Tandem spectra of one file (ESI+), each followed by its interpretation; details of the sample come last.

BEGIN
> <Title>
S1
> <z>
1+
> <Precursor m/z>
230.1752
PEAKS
187.1331	100.0 C10H19O3+ (loss of C2H5N),
230.1745	87.5 precursor,
60.0447	39.0 C2H6NO+,
195.1023	35.9,
83.0856	34.5 C6H11+,
201.1488	30.8 C11H21O3+ (loss of CH3N),
170.0814	26.7,
213.1123	21.0,
171.1015	19.7 C9H15O3+ (loss of C3H9N),
198.1491	16.2 C11H20NO2+ (loss of CH4O),
188.1438	15.8,
184.1048	15.1,
122.1044	13.8,
170.0892	13.6
END
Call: The ion is C12H24NO3+. Estimated probability 0.93. Observed at 682 s.

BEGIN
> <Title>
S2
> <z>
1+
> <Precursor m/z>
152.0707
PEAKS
152.0708	100.0 precursor,
110.0602	40.5 C6H8NO+ (loss of C2H2O),
134.0602	18.1 C8H8NO+ (loss of H2O),
73.0649	13.9,
135.1017	9.0,
110.0681	8.5,
138.0552	7.8 C7H8NO2+ (loss of CH2),
89.0598	7.5,
59.0495	7.3 C3H7O+ (loss of C5H3NO),
108.0890	6.2,
124.0760	6.2 C7H10NO+ (loss of CO),
109.0649	4.4 C7H9O+ (loss of HNCO),
107.0491	3.6 C7H7O+ (loss of CH3NO),
117.0548	2.9
END
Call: The ion is C8H10NO2+. Estimated probability 0.99. Observed at 683 s.

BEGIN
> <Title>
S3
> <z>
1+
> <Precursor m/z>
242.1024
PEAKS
196.0972	100.0 C10H14NO3+ (loss of CH2O2),
130.0501	54.2 C5H8NO3+,
214.1075	22.4 C10H16NO4+ (loss of CO),
84.0445	22.2 C4H6NO+,
128.0344	19.3 C5H6NO3+,
242.1027	16.8 precursor,
158.0447	16.6 C6H8NO4+ (loss of C5H8O),
140.0342	8.9 C6H6NO3+,
168.1021	8.8 C9H14NO2+ (loss of C2H2O3),
189.1274	7.1,
150.0918	7.0 C9H12NO+ (loss of C2H4O4),
70.0653	6.4 C4H8N+,
207.1382	5.9,
69.0700	5.4 C5H9+
END
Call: The ion is C11H16NO5+. Likely class: Carboxylic acids and derivatives. Estimated probability 1.00. Observed at 682 s.

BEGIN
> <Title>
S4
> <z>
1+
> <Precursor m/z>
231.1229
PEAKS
175.0967	100.0 C8H15O4+ (loss of C3H4O),
231.1234	80.8 precursor,
213.1125	57.4 C11H17O4+ (loss of H2O),
83.0856	55.8 C6H11+,
111.0806	39.7 C7H11O+,
157.0862	19.5 C8H13O3+ (loss of C3H6O2),
101.0235	17.2 C4H5O3+,
129.0913	11.8 C7H13O2+,
69.0701	10.4 C5H9+,
181.0859	7.9 C10H13O3+ (loss of CH6O2),
177.0911	7.3 C11H13O2+ (loss of 3 H2O),
57.0702	6.9 C4H9+,
139.0756	6.7 C8H11O2+ (loss of C3H8O3),
55.0546	6.4 C4H7+
END
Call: The ion is C11H19O5+. Estimated probability 0.99. Observed at 685 s.

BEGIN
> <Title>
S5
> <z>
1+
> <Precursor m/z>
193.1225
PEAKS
175.1120	100.0 C12H15O+ (loss of H2O),
193.1226	90.4 precursor,
147.1170	50.4 C11H15+ (loss of CH2O2),
59.0495	37.6 C3H7O+,
121.0649	34.9 C8H9O+ (loss of C4H8O),
105.0701	29.5 C8H9+ (loss of C4H8O2),
109.0649	22.0 C7H9O+ (loss of C5H8O),
119.0858	20.2 C9H11+ (loss of C3H6O2),
135.1170	19.3 C10H15+ (loss of C2H2O2),
147.0574	18.6,
175.1483	16.5,
93.0701	16.0 C7H9+,
149.0600	15.9 C9H9O2+ (loss of C3H8),
131.0858	14.1 C10H11+ (loss of C2H6O2)
END
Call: The ion is C12H17O2+. Estimated probability 1.00. Observed at 686 s.

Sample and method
Source given for the study: environmental samples
Sample: material: algae extract; extract: PPL solid-phase extraction; method: laboratory 24
Title: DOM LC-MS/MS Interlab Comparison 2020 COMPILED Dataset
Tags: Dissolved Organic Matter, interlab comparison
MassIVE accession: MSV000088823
